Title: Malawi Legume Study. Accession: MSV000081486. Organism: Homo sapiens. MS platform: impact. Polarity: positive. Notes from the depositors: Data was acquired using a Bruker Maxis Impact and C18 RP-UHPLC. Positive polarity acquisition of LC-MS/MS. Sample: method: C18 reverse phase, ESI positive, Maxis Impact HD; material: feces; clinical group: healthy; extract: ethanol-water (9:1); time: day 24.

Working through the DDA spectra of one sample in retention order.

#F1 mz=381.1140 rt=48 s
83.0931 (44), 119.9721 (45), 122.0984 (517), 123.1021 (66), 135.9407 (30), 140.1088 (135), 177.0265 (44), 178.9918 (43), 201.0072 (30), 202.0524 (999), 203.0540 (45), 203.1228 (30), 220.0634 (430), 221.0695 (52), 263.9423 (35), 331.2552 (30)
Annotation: Ion formula C12H26N2NaO6S2+; adduct and structure open. Likely class: Organic sulfuric acids and derivatives.
Peak assignments: 220.0634 C8H14NO4S+

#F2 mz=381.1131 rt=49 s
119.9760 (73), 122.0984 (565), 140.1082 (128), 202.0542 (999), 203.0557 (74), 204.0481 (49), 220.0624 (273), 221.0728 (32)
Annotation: Ion formula C12H26N2NaO6S2+; adduct and structure open. Likely class: Organic sulfuric acids and derivatives.
Peak assignments: 202.0542 C8H12NO3S+; 140.1082 C8H14NO+; 119.9760 C2H2NO3S+

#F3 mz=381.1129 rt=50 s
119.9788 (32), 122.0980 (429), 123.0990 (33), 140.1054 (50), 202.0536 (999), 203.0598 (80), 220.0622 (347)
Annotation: Ion formula C12H26N2NaO6S2+; adduct and structure open. Likely class: Organic sulfuric acids and derivatives.
Peak assignments: 202.0536 C8H12NO3S+; 140.1054 C6H15NNaO+

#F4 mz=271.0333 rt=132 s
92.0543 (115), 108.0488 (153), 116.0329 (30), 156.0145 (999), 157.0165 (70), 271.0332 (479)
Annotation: C9H10N4O2S2, seen as [M+H]+. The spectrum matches sulfamethizole, Cc1nnc(NS(=O)(=O)c2ccc(N)cc2)s1 (MSI level 2). Regioisomers cannot be ruled out by MS2. (Benzene and substituted derivatives)

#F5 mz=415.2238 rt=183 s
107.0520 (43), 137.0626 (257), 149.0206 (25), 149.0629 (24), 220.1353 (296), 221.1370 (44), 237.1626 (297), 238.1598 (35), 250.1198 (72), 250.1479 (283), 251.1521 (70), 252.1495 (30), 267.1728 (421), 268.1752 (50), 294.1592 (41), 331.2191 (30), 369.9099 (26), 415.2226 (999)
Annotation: C23H31N2O5+; most likely C23H30N2O5 as [M+H]+. No structure assigned. Likely class: Phenols.
Peak assignments: 415.2226 C23H31N2O5+ precursor; 267.1728 C19H23O+; 238.1598 C17H20N+; 237.1626 C18H21+; 149.0206 C3H5N2O5+
Possible structures for C23H30N2O5 [M+H]+ (probability): COc1cc(CCC(=O)NCCCCNC(=O)CCc2ccc(O)cc2)ccc1O (in silico) 0.20; something else 0.80

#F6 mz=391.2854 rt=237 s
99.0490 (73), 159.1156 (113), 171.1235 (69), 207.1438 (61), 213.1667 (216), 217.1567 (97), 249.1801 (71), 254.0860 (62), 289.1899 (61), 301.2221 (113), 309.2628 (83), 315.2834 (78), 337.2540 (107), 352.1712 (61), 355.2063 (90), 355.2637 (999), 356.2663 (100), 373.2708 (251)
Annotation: Ion formula C24H39O4+; adduct and structure open. Likely class: Steroids and steroid derivatives.
Peak assignments: 355.2637 C24H35O2+; 337.2540 C24H33O+; 159.1156 C12H15+

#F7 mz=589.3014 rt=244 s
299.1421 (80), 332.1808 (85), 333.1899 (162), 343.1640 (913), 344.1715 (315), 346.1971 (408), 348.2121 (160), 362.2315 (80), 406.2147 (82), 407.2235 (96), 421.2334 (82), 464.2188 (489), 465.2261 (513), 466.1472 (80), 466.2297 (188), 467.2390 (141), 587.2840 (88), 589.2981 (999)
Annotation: C33H41N4O6+; most likely C33H40N4O6 as [M+H]+. No structure assigned. Likely class: Tetrapyrroles and derivatives.
Peak assignments: 589.2981 C33H41N4O6+ precursor; 465.2261 C28H33O6+; 421.2334 C22H33N2O6+; 348.2121 C15H30N3O6+; 346.1971 C15H28N3O6+; 332.1808 C14H26N3O6+; 299.1421 C22H19O+
Possible structures for C33H40N4O6 [M+H]+ (probability): CC=C1C(=Cc2[nH]c(C=C3N=C(CC4NC(=O)C(CC)=C4C)C(C)=C3CCC(=O)O)c(CCC(=O)O)c2C)NC(=O)C1C (in silico) 0.12; something else 0.88

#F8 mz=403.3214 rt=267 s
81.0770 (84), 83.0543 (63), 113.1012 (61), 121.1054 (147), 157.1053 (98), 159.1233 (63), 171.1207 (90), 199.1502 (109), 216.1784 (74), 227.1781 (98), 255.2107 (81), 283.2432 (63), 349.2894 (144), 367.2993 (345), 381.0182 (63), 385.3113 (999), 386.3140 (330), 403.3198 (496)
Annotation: Ion formula C26H43O3+; adduct and structure open.
Peak assignments: 403.3198 C26H43O3+ precursor; 385.3113 C26H41O2+; 367.2993 C26H39O+; 349.2894 C26H37+; 283.2432 C21H31+; 255.2107 C19H27+; 227.1781 C17H23+

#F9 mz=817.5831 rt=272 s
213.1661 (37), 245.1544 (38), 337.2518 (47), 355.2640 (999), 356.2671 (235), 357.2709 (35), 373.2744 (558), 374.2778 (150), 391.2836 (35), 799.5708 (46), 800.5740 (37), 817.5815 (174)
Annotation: Ion formula C48H81O10+; adduct and structure open. Likely class: Steroids and steroid derivatives.
Peak assignments: 817.5815 C48H81O10+ precursor; 799.5708 C48H79O9+; 373.2744 C24H37O3+; 355.2640 C24H35O2+; 337.2518 C24H33O+
Possible structures for C24H40O5 [2M+H]+ (probability): cholic acid, CC(CCC(=O)O)C1CCC2C3C(O)CC4CC(O)CCC4(C)C3CC(O)C12C 0.30; something else 0.70

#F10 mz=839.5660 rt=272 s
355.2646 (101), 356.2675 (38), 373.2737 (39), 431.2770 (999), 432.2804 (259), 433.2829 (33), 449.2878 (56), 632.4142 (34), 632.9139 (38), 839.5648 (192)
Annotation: Ion formula C48H80NaO10+; adduct and structure open. Likely class: Steroids and steroid derivatives.
Peak assignments: 839.5648 C48H80NaO10+ precursor; 355.2646 C24H35O2+

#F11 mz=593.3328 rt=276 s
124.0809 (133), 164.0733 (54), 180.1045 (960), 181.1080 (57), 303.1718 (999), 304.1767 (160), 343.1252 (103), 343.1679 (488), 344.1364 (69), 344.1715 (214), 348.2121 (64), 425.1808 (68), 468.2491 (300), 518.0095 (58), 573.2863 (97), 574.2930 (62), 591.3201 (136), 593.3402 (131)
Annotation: C33H45N4O6+; most likely C33H44N4O6 as [M+H]+. No structure assigned. Likely class: Tetrapyrroles and derivatives.
Peak assignments: 593.3402 C33H45N4O6+ precursor; 468.2491 C26H34N3O5+; 425.1808 C22H25N4O5+; 348.2121 C15H30N3O6+; 303.1718 C17H23N2O3+
Possible structures for C33H44N4O6 [M+H]+ (probability): Urobilinogen, CCC1=C(C)C(Cc2[nH]c(Cc3[nH]c(CC4NC(=O)C(C)=C4CC)c(C)c3CCC(=O)O)c(CCC(=O)O)c2C)NC1=O 0.47; CCC1=C(C)C(Cc2[nH]c(Cc3[nH]c(CC4NC(=O)C(CC)=C4C)c(C)c3CCC(=O)O)c(CCC(=O)O)c2C)NC1=O 0.14; something else 0.39

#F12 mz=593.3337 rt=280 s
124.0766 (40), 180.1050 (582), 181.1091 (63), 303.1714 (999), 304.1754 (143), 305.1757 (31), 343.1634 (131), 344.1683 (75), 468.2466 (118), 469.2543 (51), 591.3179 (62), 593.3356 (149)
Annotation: C33H45N4O6+; most likely C33H44N4O6 as [M+H]+. No structure assigned. Likely class: Tetrapyrroles and derivatives.
Peak assignments: 593.3356 C33H45N4O6+ precursor; 468.2466 C26H34N3O5+; 303.1714 C17H23N2O3+; 124.0766 C7H10NO+
Possible structures for C33H44N4O6 [M+H]+ (probability): Urobilinogen, CCC1=C(C)C(Cc2[nH]c(Cc3[nH]c(CC4NC(=O)C(C)=C4CC)c(C)c3CCC(=O)O)c(CCC(=O)O)c2C)NC1=O 0.47; CCC1=C(C)C(Cc2[nH]c(Cc3[nH]c(CC4NC(=O)C(CC)=C4C)c(C)c3CCC(=O)O)c(CCC(=O)O)c2C)NC1=O 0.14; something else 0.39

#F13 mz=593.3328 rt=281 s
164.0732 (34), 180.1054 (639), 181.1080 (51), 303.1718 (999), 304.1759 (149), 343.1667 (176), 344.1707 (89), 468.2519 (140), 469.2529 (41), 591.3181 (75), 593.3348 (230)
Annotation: C33H45N4O6+; most likely C33H44N4O6 as [M+H]+. No structure assigned. Likely class: Tetrapyrroles and derivatives.
Peak assignments: 593.3348 C33H45N4O6+ precursor; 303.1718 C17H23N2O3+
Possible structures for C33H44N4O6 [M+H]+ (probability): Urobilinogen, CCC1=C(C)C(Cc2[nH]c(Cc3[nH]c(CC4NC(=O)C(C)=C4CC)c(C)c3CCC(=O)O)c(CCC(=O)O)c2C)NC1=O 0.47; CCC1=C(C)C(Cc2[nH]c(Cc3[nH]c(CC4NC(=O)C(CC)=C4C)c(C)c3CCC(=O)O)c(CCC(=O)O)c2C)NC1=O 0.14; something else 0.39

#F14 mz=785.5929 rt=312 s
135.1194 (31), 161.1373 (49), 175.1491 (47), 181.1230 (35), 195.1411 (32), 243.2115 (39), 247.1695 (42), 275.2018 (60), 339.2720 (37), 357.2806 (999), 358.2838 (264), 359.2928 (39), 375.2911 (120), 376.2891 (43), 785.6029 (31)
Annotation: Ion formula C48H81O8+; adduct and structure open. Likely class: Steroids and steroid derivatives.
Peak assignments: 375.2911 C24H39O3+; 357.2806 C24H37O2+; 275.2018 C18H27O2+; 247.1695 C16H23O2+; 175.1491 C13H19+
Possible structures for C24H40O4 [2M+H]+ (probability): ChenoDeoxyCholic acid, CC(CCC(=O)O)C1CCC2C3C(O)CC4CC(O)CCC4(C)C3CCC12C 0.30; Hyodeoxycholic acid, CC(CCC(=O)O)C1CCC2C3CC(O)C4CC(O)CCC4(C)C3CCC12C 0.06; something else 0.64

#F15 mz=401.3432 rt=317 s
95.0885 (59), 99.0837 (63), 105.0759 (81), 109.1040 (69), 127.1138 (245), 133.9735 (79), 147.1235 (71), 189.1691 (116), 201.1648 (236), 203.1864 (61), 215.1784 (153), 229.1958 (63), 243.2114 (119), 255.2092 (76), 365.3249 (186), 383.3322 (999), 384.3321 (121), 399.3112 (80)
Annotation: Ion formula C27H45O2+; adduct and structure open. Likely class: Steroids and steroid derivatives.
Peak assignments: 383.3322 C27H43O+; 255.2092 C19H27+; 243.2114 C18H27+; 229.1958 C17H25+; 215.1784 C16H23+; 201.1648 C15H21+
Possible structures for C27H44O2 [M+H]+ (probability): alfacalcidol, C=C1C(=CC=C2CCCC3(C)C2CCC3C(C)CCCC(C)C)CC(O)CC1O 0.25; cholesta-5,7-dien-3beta,25-diol, CC(CCCC(C)(C)O)C1CCC2C3=CC=C4CC(O)CCC4(C)C3CCC21C 0.07; 3beta-hydroxy-5-cholesten-26-al, CC(C=O)CCCC(C)C1CCC2C3CC=C4CC(O)CCC4(C)C3CCC12C 0.06; 25-epoxycholesterol, CC(CCC1OC1(C)C)C1CCC2C3CC=C4CC(O)CCC4(C)C3CCC12C 0.06; something else 0.56

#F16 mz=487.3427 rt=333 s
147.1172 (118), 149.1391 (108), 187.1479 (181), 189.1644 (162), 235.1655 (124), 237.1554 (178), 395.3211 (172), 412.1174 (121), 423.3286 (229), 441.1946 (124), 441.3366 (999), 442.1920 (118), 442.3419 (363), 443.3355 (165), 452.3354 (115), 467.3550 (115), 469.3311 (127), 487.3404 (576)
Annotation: Ion formula C30H47O5+; adduct and structure open.
Peak assignments: 487.3404 C30H47O5+ precursor; 469.3311 C30H45O4+; 441.3366 C29H45O3+; 423.3286 C29H43O2+; 189.1644 C14H21+; 187.1479 C14H19+; 147.1172 C11H15+

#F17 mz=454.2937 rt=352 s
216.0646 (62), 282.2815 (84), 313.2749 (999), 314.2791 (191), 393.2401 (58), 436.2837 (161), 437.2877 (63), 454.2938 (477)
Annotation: Lipid: LPE 16:0 (C21H44NO7P, [M+H]+). The spectrum gives chain length, not branching or attachment site.
Peak assignments: 454.2938 C21H45NO7P+ precursor; 436.2837 C21H43NO6P+; 393.2401 C19H38O6P+; 313.2749 C19H37O3+; 282.2815 C18H36NO+

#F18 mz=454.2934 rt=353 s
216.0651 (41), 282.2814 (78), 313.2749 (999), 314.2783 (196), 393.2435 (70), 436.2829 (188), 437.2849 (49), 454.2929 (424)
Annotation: Level 3: LPE 16:0 | C21H44NO7P | [M+H]+. The spectrum gives chain length, not branching or attachment site.
Peak assignments: 454.2929 C21H45NO7P+ precursor; 436.2829 C21H43NO6P+; 313.2749 C19H37O3+; 282.2814 C18H36NO+

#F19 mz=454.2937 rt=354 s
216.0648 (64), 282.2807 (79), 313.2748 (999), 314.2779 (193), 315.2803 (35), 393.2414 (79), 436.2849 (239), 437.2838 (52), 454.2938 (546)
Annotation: Fragments are those of a lysophosphatidylethanolamine. Mass fits LPE 16:0, C21H44NO7P, as [M+H]+. The spectrum gives chain length, not branching or attachment site.
Peak assignments: 454.2938 C21H45NO7P+ precursor; 436.2849 C21H43NO6P+; 393.2414 C19H38O6P+; 313.2748 C19H37O3+; 282.2807 C18H36NO+

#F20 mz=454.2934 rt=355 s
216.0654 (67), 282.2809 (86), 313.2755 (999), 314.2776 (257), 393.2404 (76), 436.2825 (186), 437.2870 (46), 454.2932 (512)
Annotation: Fragments are those of a lysophosphatidylethanolamine. Mass fits LPE 16:0, C21H44NO7P, as [M+H]+.
Peak assignments: 454.2932 C21H45NO7P+ precursor; 436.2825 C21H43NO6P+; 393.2404 C19H38O6P+; 313.2755 C19H37O3+; 282.2809 C18H36NO+
